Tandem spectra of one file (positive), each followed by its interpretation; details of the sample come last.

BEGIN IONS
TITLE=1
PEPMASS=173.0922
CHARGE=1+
70.0655 999 C4H8N+
86.0966 140 C5H12N+ (loss of C2HNO3)
87.0554 54 C3H7N2O+ (loss of C4H6O2)
128.1072 102
173.0923 170 C7H13N2O3+ (precursor)
END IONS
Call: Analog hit: H-Pro-Val-OH | CC(C)C(NC(=O)C1CCCN1)C(=O)O | [M+H]+ | delta -42.0470 | -C3H6. Likely C7H12N2O3, observed as [M+H]+. The formula is firmer than the structure. tR 68 s.

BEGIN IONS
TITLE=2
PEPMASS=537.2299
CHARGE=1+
70.0655 44 C4H8N+
86.0965 34
120.0810 999 C8H10N+
129.0659 110 C5H9N2O2+
134.0451 55 C4H8NO4+
155.0821 31
177.1026 52 C10H13N2O+
191.0671 55
276.1348 186 C14H18N3O3+
END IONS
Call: Composition C23H33N6O9+; not identified further. tR 72 s.

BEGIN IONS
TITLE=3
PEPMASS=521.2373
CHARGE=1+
70.0655 72 C4H8N+
84.0810 89 C5H10N+
86.0966 999 C5H12N+
97.9600 56
104.0528 99 C4H10NS+
113.0715 65 C5H9N2O+
127.0502 85 C5H7N2O2+
129.1020 106 C6H13N2O+
155.0454 105 C6H7N2O3+
159.0918 78 C10H11N2+
169.1335 61 C9H17N2O+
172.0718 482 C6H10N3O3+
173.1285 90 C8H17N2O2+
199.8814 58
201.1243 99 C9H17N2O3+
228.0064 72
240.1349 65 C11H18N3O3+
268.0935 91 C11H14N3O5+
285.1570 146 C12H21N4O4+
300.9450 71
403.7138 77
442.4155 81
END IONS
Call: Likely formula C20H36N6O8S ([M+H]+, ion C20H37N6O8S+). tR 79 s.

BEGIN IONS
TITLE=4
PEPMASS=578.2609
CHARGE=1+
60.0449 119 C2H6NO+
70.0655 331 C4H8N+
72.0811 234 C4H10N+
86.0966 999 C5H12N+
87.0553 363 C3H7N2O+
115.0504 267 C4H7N2O2+
117.0658 316 C4H9N2O2+
145.0610 858 C5H9N2O3+
157.0606 189 C6H9N2O3+
172.0718 346 C6H10N3O3+
183.1133 215 C9H15N2O2+
200.1387 127
202.0828 405 C7H12N3O4+
229.0941 242 C8H13N4O4+
271.1035 471
288.1298 215
316.1259 783 C11H18N5O6+
366.1759 112
384.1889 342 C16H26N5O6+
401.2158 308
412.1831 330 C17H26N5O7+
429.2099 363 C17H29N6O7+
END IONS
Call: Likely formula C22H39N7O9S ([M+H]+, ion C22H40N7O9S+). Likely class: Polypeptides. tR 121 s.

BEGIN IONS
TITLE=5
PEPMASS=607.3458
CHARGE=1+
56.0501 57 C3H6N+
70.0655 597 C4H8N+
72.0811 246 C4H10N+
74.0603 64 C3H8NO+
84.0448 49 C4H6NO+
84.0810 243 C5H10N+
86.0965 228 C5H12N+
101.0710 81 C4H9N2O+
110.0715 101 C5H8N3+
129.1023 469 C6H13N2O+
130.0862 87 C6H12NO2+
136.0761 196 C8H10NO+
147.1132 319 C6H15N2O2+
171.0762 55 C7H11N2O3+
209.1285 56 C11H17N2O2+
226.1558 210 C11H20N3O2+
237.1236 940 C12H17N2O3+
244.1656 999 C11H22N3O3+
265.1190 327
328.1142 56 C13H18N3O7+
455.7040 48
607.3465 58 C29H47N6O8+ (precursor)
END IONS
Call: Likely formula C29H46N6O8 ([M+H]+, ion C29H47N6O8+). Likely class: Polypeptides. tR 122 s.
Chance of each structure for C29H46N6O8 [M+H]+: CC(C)C(NC(=O)C(Cc1ccc(O)cc1)NC(=O)C(N)C(C)O)C(=O)N1CCCC1C(=O)NC(CCCCN)C(=O)O (in silico), p=17% | not listed, p=83%

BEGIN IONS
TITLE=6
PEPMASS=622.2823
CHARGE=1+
70.0655 298 C4H8N+
72.0812 187 C4H10N+
83.0604 78 C4H7N2+
84.0444 103 C4H6NO+
84.0812 46 C5H10N+
86.0967 81 C5H12N+
101.0478 39
101.0711 81 C4H9N2O+
102.0550 229 C4H8NO2+
110.0715 84 C5H8N3+
110.1028 50
120.0809 999 C8H10N+
129.1023 97 C6H13N2O+
168.0767 240 C7H10N3O2+
169.0618 55 C7H9N2O3+
186.0883 61 C7H12N3O3+
270.1237 48 C15H16N3O2+
277.1177 221
288.1312 55 C10H18N5O5+
316.1294 83 C16H18N3O4+
333.1564 72
372.1954 47
END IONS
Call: Likely formula C27H39N7O10 ([M+H]+, ion C27H40N7O10+). Likely class: Polypeptides. tR 127 s.
Chance of each structure for C27H39N7O10 [M+H]+: CC(NC(=O)C(C)NC(=O)C(CCC(=O)O)NC(=O)C(Cc1ccccc1)NC(=O)CNC(=O)C(N)CCC(N)=O)C(=O)O (in silico), p=11% | not listed, p=89%

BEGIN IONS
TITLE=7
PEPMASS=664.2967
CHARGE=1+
56.0499 135 C3H6N+
70.0656 311 C4H8N+
72.0811 140 C4H10N+
84.0446 153 C4H6NO+
84.0811 106 C5H10N+
86.0966 516 C5H12N+
102.0553 320 C4H8NO2+
104.0529 530 C4H10NS+
113.0711 999 C5H9N2O+
129.1026 110 C6H13N2O+
131.0817 116 C5H11N2O2+
143.1182 271 C7H15N2O+
159.0761 180 C6H11N2O3+
161.0747 601 C6H13N2OS+
181.0607 165 C8H9N2O3+
185.1288 107 C9H17N2O2+
187.0905 155 C8H15N2OS+
189.0695 454
189.1235 333 C8H17N2O3+
199.0713 202 C8H11N2O4+
216.0989 152
236.1035 113 C11H14N3O3+
END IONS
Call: Likely formula C26H45N7O11S ([M+H]+, ion C26H46N7O11S+). tR 150 s.

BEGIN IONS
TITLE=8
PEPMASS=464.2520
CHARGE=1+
55.0546 7 C4H7+
56.0500 7 C3H6N+
70.0655 98 C4H8N+
72.0811 86 C4H10N+
74.0604 7 C3H8NO+
84.0446 21 C4H6NO+
84.0809 22 C5H10N+
86.0966 122 C5H12N+
101.0710 7 C4H9N2O+
102.0551 15 C4H8NO2+
104.0530 8
110.0715 23 C5H8N3+
120.0809 47 C8H10N+
129.1024 27 C6H13N2O+
136.0759 34 C8H10NO+
143.1179 8 C7H15N2O+
157.1337 7 C8H17N2O+
187.1440 7 C9H19N2O2+
235.1446 14 C13H19N2O2+
263.1397 7 C14H19N2O3+
316.1993 14 C16H27N3NaO2+
464.2526 999 C25H35N3NaO4+ (precursor)
END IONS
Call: Likely formula C25H35N3O4 ([M+Na]+, ion C25H35N3NaO4+). Likely class: Phenols. Another ion of the same compound would help confirm this. tR 163 s.

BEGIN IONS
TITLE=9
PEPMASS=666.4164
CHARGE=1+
70.0655 999 C4H8N+
72.0812 355 C4H10N+
74.0605 70 C3H8NO+
84.0445 188 C4H6NO+
84.0809 215 C5H10N+
86.0966 894 C5H12N+
101.0711 76 C4H9N2O+
102.0550 131 C4H8NO2+
110.0716 240 C5H8N3+
120.0808 434 C8H10N+
129.1027 242 C6H13N2O+
136.0756 172 C8H10NO+
197.1281 60 C10H17N2O2+
233.1651 142 C14H21N2O+
261.1607 58
278.1839 59
324.1902 68
363.2368 48
381.2115 140
425.2389 279
538.3210 397 C24H45N5NaO7+
666.4200 421 C30H57N7NaO8+ (precursor)
END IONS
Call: Likely formula C30H57N7O8 ([M+Na]+, ion C30H57N7NaO8+). Likely class: Carboxylic acids and derivatives. Another ion of the same compound would help confirm this. tR 172 s.

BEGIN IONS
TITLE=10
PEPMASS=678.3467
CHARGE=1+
70.0655 389 C4H8N+
72.0812 291 C4H10N+
84.0447 78 C4H6NO+
84.0809 116 C5H10N+
86.0966 999 C5H12N+
110.0715 123 C5H8N3+
118.0860 102 C5H12NO2+
120.0810 338 C8H10N+
129.1023 179 C6H13N2O+
136.0760 115 C8H10NO+
157.1339 61 C8H17N2O+
175.1077 210 C7H15N2O3+
185.1291 69 C9H17N2O2+
186.0877 77 C7H12N3O3+
187.1079 57 C8H15N2O3+
217.0982 55 C12H13N2O2+
232.1296 74 C9H18N3O4+
235.1081 766 C12H15N2O3+
263.1028 636 C13H15N2O4+
303.1649 107 C10H21N7O4+•
376.1871 284 C19H26N3O5+
447.2250 65
END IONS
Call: Likely formula C31H47N7O10 ([M+H]+, ion C31H48N7O10+). tR 190 s.
Chance of each structure for C31H47N7O10 [M+H]+: CC(C)CC(NC(=O)C(Cc1ccccc1)NC(=O)C(N)CC(=O)O)C(=O)NC(C)C(=O)NCC(=O)NCC(=O)NC(C(=O)O)C(C)C (in silico), p=19% | not listed, p=81%

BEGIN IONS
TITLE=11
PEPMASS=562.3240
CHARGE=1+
70.0655 999 C4H8N+
72.0811 120 C4H10N+
84.0445 53 C4H6NO+
86.0966 573 C5H12N+
110.0714 57 C5H8N3+
120.0809 395 C8H10N+
129.1025 63 C6H13N2O+
157.0972 100 C7H13N2O2+
167.0816 176 C8H11N2O2+
173.1287 222 C8H17N2O2+
185.0921 194 C8H13N2O3+
201.1234 106 C9H17N2O3+
217.1339 217 C13H17N2O+
231.1701 52 C11H23N2O3+
245.1289 158 C14H17N2O2+
280.1656 60 C14H22N3O3+
298.1758 75 C14H24N3O4+
314.1493 141 C17H20N3O3+
332.1604 107 C17H22N3O4+
415.2552 58 C19H35N4O6+
427.2337 54 C23H31N4O4+
562.3257 75 C28H44N5O7+ (precursor)
END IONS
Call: Likely formula C28H43N5O7 ([M+H]+, ion C28H44N5O7+). Likely class: Polypeptides. tR 198 s.
Chance of each structure for C28H43N5O7 [M+H]+: CCC(C)C(NC(=O)C(CO)NC(=O)C1CCCN1C(=O)C(N)Cc1ccccc1)C(=O)NC(C(=O)O)C(C)C (in silico), p=19% | not listed, p=81%

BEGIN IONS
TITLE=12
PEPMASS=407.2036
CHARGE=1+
84.0810 827 C5H10N+
86.0967 38
95.0856 174 C7H11+
123.0805 999 C8H11O+
126.0219 56 C2H8NO3S+
129.1021 208 C6H13N2O+
130.0862 56 C6H12NO2+
171.0838 644 C9H15OS+
171.1144 31
189.1235 225 C8H17N2O3+
206.1542 120 C13H20NO+
219.0876 847 C10H19OS2+
254.1577 489 C14H24NOS+
302.1602 91 C15H28NOS2+
359.2003 252 C17H31N2O4S+ (loss of CH4S)
360.2044 34
407.2053 45 C18H35N2O4S2+ (precursor)
END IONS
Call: Likely formula C18H34N2O4S2 ([M+H]+, ion C18H35N2O4S2+). Likely class: Carboxylic acids and derivatives. tR 248 s.
Chance of each structure for C18H34N2O4S2 [M+H]+: CSCCC(CCCCC(=O)NCCCCC(NC(C)=O)C(=O)O)SC (in silico), p=12% | not listed, p=88%

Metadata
Organism or sample type: Mus musculus
Instrument: Q Exactive
Preparation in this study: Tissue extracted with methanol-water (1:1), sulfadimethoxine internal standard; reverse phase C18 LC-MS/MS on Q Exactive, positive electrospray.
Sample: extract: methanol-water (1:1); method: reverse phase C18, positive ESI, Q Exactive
Data set: ABX 3D Mouse Plates 1-16
